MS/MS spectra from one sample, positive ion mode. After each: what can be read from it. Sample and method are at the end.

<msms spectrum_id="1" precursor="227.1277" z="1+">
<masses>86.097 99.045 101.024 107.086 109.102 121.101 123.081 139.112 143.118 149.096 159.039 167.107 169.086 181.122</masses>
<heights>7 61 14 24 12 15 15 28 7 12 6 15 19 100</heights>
<annotation>"" "C5H7O2+" "C4H5O3+" "C8H11+" "C8H13+" "" "C8H11O+" "C9H15O+" "" "C10H13O+" "" "C10H15O2+" "C9H13O3+" "C11H17O2+"</annotation>
</msms>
Likely formula C12H18O4 ([M+H]+, ion C12H19O4+). (p = 0.83). tR 331 s.

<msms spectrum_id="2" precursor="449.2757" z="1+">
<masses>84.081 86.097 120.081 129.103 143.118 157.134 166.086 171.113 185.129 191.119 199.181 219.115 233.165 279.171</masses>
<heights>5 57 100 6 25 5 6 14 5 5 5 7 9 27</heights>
<annotation>"C5H10N+" "C5H12N+" "C8H10N+" "C6H13N2O+" "C7H15N2O+" "C8H17N2O+" "C9H12NO2+" "C8H15N2O2+" "C9H17N2O2+" "C11H15N2O+" "C11H23N2O+" "" "C14H21N2O+" "C15H23N2O3+"</annotation>
</msms>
Likely formula C23H36N4O5 ([M+H]+, ion C23H37N4O5+). Likely class: Polypeptides. (p = 0.92). tR 311 s.

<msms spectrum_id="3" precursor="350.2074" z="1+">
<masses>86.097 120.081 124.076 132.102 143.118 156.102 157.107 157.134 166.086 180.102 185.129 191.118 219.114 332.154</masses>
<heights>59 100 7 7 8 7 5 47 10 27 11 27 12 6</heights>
<annotation>"C5H12N+" "C8H10N+" "C7H10NO+" "C6H14NO2+" "C7H15N2O+" "C8H14NO2+" "" "C8H17N2O+" "C9H12NO2+" "C10H14NO2+" "C9H17N2O2+" "C11H15N2O+" "C12H15N2O2+" ""</annotation>
</msms>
Likely formula C18H27N3O4 ([M+H]+, ion C18H28N3O4+). (p = 0.95). tR 292 s.

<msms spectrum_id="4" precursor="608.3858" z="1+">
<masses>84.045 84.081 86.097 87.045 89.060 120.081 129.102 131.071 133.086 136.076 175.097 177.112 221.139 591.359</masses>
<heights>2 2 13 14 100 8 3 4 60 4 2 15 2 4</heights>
<annotation>"" "" "" "C4H7O2+" "C4H9O2+" "" "" "" "" "" "" "C8H17O4+" "" "C26H55O14+"</annotation>
</msms>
Composition C26H58NO14+; not identified further. (p = 0.99). tR 272 s.

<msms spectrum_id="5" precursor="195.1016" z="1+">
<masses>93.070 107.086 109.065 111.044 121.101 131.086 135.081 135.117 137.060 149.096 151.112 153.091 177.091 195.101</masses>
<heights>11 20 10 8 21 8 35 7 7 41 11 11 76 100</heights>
<annotation>"C7H9+" "C8H11+" "C7H9O+" "C6H7O2+" "" "" "C9H11O+" "" "" "C10H13O+" "" "C9H13O2+" "C11H13O2+" "C11H15O3+ precursor"</annotation>
</msms>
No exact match. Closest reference: Terrecyclic Acid, C=C1C(=O)CC2C3CCC(C(=O)O)C12CC3(C)C ([M+H]+ 249.1485), shifted by -54.0470 (-C4H6). Likely C11H14O3, observed as [M+H]+. The scaffold is a hypothesis. tR 303 s.

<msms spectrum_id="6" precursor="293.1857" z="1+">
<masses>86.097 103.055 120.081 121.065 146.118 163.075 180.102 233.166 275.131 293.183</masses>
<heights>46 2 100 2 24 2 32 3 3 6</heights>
<annotation>"C5H12N+" "" "C8H10N+" "" "C7H16NO2+" "" "C10H14NO2+" "" "" ""</annotation>
</msms>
Likely formula C16H24N2O3 ([M+H]+, ion C16H25N2O3+). (p = 0.97). tR 324 s.
Candidates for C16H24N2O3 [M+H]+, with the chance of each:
  COC(=O)C(CC(C)C)NC(=O)C(N)Cc1ccccc1, p=0.46
  COC(=O)C(Cc1ccccc1)NC(=O)C(N)CC(C)C, p=0.07
  CCC(C)C(NC(=O)C(N)Cc1ccccc1)C(=O)OC (in silico), p=0.03
  other, p=0.44

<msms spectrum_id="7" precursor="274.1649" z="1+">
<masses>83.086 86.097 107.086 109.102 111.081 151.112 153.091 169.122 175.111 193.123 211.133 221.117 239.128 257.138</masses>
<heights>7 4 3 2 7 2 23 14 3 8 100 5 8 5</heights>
<annotation>"C6H11+" "" "" "" "C7H11O+" "" "C9H13O2+" "C10H17O2+" "" "C12H17O2+" "C12H19O3+" "C13H17O3+" "C13H19O4+" "C13H21O5+"</annotation>
</msms>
Composition C13H24NO5+; not identified further. (p = 1.00). tR 267 s.

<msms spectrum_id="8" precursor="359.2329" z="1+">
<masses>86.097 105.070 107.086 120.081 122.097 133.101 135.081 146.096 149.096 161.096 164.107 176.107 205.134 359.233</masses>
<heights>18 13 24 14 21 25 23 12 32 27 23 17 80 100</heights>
<annotation>"C5H12N+" "C8H9+" "C8H11+" "C8H10N+" "C8H12N+" "" "C9H11O+" "C10H12N+" "C10H13O+" "C11H13O+" "C10H14NO+" "C11H14NO+" "C12H17N2O+" "C21H31N2O3+ precursor"</annotation>
</msms>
Likely formula C21H30N2O3 ([M+H]+, ion C21H31N2O3+). (p = 0.82). tR 327 s.

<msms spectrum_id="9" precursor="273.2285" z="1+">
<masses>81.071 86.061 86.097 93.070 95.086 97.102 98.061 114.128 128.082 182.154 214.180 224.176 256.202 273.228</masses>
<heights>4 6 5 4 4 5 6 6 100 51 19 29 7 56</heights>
<annotation>"C6H9+" "C4H8NO+" "C5H12N+" "C7H9+" "C7H11+" "C7H13+" "C5H8NO+" "C7H16N+" "C5H10N3O+" "C11H20NO+" "C12H24NO2+" "C12H22N3O+" "C13H26N3O2+" "C13H29N4O2+ precursor"</annotation>
</msms>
Likely formula C13H28N4O2 ([M+H]+, ion C13H29N4O2+). (p = 0.91). tR 322 s.
Candidates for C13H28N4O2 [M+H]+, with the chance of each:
  3-carbamimidamido-N-(2-methoxyheptyl)-2-methylpropanamide, CCCCCC(CNC(=O)C(C)CNC(=N)N)OC, p=0.20
  CCCCCC(CNC(=O)C(C)CNC=NN)OC, p=0.17
  other, p=0.63

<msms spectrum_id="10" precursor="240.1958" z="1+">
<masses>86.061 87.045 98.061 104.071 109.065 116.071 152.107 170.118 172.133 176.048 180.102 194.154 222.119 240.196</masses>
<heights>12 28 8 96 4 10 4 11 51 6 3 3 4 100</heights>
<annotation>"C4H8NO+" "C4H7O2+" "C5H8NO+" "C4H10NO2+" "C7H9O+" "C5H10NO2+" "" "C9H16NO2+" "C9H18NO2+" "" "" "" "" "C14H26NO2+ precursor"</annotation>
</msms>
Likely formula C14H25NO2 ([M+H]+, ion C14H26NO2+). (p = 0.91). tR 293 s.
Candidates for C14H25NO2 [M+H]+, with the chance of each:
  CC(C)=CCN(CC=C(C)C)CCCC(=O)O (in silico), p=0.11
  other, p=0.89

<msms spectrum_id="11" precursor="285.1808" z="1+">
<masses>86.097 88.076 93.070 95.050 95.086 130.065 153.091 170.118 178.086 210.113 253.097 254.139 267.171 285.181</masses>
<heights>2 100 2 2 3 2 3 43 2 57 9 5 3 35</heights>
<annotation>"" "C4H10NO+" "" "" "" "" "" "C9H16NO2+" "" "C11H16NO3+" "" "C13H20NO4+" "" "C14H25N2O4+ precursor"</annotation>
</msms>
Tentative composition C14H25N2O4+. (p = 0.82). tR 273 s.

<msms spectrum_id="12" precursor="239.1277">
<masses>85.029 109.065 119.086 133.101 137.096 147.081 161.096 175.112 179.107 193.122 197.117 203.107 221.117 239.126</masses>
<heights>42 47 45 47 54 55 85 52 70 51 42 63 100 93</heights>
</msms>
Unassigned. tR 312 s.

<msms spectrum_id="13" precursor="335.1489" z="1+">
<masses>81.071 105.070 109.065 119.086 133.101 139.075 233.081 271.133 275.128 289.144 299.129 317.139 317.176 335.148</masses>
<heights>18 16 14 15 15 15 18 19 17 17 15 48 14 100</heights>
<annotation>"C6H9+" "C8H9+" "C7H9O+" "C9H11+" "" "C8H11O2+" "C13H13O4+" "C17H19O3+" "C16H19O4+" "C17H21O4+" "C18H19O4+" "C18H21O5+" "" "C18H23O6+ precursor"</annotation>
</msms>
Composition C18H23O6+; not identified further. (p = 0.99). tR 338 s.

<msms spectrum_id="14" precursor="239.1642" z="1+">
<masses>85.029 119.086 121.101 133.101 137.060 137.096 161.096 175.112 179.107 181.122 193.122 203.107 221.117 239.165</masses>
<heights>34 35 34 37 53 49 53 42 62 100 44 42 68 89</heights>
<annotation>"C4H5O2+" "C9H11+" "" "" "C8H9O2+" "C9H13O+" "C11H13O+" "C12H15O+" "C11H15O2+" "C11H17O2+" "C12H17O2+" "" "" "C14H23O3+ precursor"</annotation>
</msms>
Composition C14H23O3+; not identified further. (p = 1.00). tR 318 s.

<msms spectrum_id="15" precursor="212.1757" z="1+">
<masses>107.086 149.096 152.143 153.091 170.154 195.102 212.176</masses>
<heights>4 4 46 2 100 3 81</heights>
<annotation>"" "" "C10H18N+" "" "C10H20NO+" "" "C11H22N3O+ precursor"</annotation>
</msms>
Likely formula C11H21N3O ([M+H]+, ion C11H22N3O+). (p = 0.81). tR 324 s.

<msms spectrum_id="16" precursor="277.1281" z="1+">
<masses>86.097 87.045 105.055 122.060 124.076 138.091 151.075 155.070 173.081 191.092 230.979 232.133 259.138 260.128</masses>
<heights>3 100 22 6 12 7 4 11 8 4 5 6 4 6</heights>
<annotation>"" "C4H7O2+" "C4H9O3+" "" "" "" "" "C8H11O3+" "C8H13O4+" "" "" "" "" ""</annotation>
</msms>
Likely formula C12H20O7 ([M+H]+, ion C12H21O7+). (p = 0.92). tR 298 s.
Candidates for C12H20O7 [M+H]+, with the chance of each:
  3R-[3R-(3R-Hydroxybutyryloxy)-butyryloxy)buteric acid, CC(O)CC(=O)OC(C)CC(=O)OC(C)CC(=O)O, p=0.53
  other, p=0.47

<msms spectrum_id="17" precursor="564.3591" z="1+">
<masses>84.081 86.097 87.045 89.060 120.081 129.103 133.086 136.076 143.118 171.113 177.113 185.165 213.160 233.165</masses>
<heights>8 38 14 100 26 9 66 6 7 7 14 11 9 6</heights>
<annotation>"" "" "C4H7O2+" "C4H9O2+" "" "" "" "" "" "" "C8H17O4+" "" "" ""</annotation>
</msms>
Composition C24H54NO13+; not identified further. Likely class: Organooxygen compounds. (p = 1.00). tR 267 s.

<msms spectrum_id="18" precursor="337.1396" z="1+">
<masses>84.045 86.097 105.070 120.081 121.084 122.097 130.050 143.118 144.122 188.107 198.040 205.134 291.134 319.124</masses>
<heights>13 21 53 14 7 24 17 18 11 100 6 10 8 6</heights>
<annotation>"C4H6NO+" "C5H12N+" "C8H9+" "C8H10N+" "" "C8H12N+" "C5H8NO3+" "C7H15N2O+" "" "C12H14NO+" "C8H8NO5+" "C12H17N2O+" "C15H19N2O4+" ""</annotation>
</msms>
Likely formula C16H20N2O6 ([M+H]+, ion C16H21N2O6+). Likely class: Carboxylic acids and derivatives. (p = 0.96). tR 273 s.

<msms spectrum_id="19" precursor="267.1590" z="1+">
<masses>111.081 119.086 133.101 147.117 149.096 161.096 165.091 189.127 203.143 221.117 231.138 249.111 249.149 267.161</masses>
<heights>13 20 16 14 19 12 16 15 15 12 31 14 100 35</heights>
<annotation>"C7H11O+" "C9H11+" "" "C11H15+" "C10H13O+" "C11H13O+" "C10H13O2+" "C13H17O+" "C14H19O+" "C13H17O3+" "C15H19O2+" "" "C15H21O3+" "C15H23O4+ precursor"</annotation>
</msms>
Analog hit: parthenolide | C=C1C(=O)OC2C1CCC(C)=CCCC1(C)OC21 | [M+H]+ | delta +18.0106 | +H2O. Ion formula C15H23O4+. The link is tentative. tR 298 s.

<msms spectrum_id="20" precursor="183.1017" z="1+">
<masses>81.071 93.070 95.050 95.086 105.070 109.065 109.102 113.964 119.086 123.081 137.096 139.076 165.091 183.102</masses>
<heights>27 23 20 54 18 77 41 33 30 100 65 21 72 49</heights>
<annotation>"C6H9+" "C7H9+" "C6H7O+" "C7H11+" "C8H9+" "C7H9O+" "C8H13+" "" "C9H11+" "C8H11O+" "C9H13O+" "C8H11O2+" "C10H13O2+" "C10H15O3+ precursor"</annotation>
</msms>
Composition C10H15O3+; not identified further. (p = 0.99). tR 300 s.

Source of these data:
Source given for the study: environmental samples
Acquired on: Q Exactive
Material: seawater dissolved organic matter
Method: DDA acquisition, positive mode
Study: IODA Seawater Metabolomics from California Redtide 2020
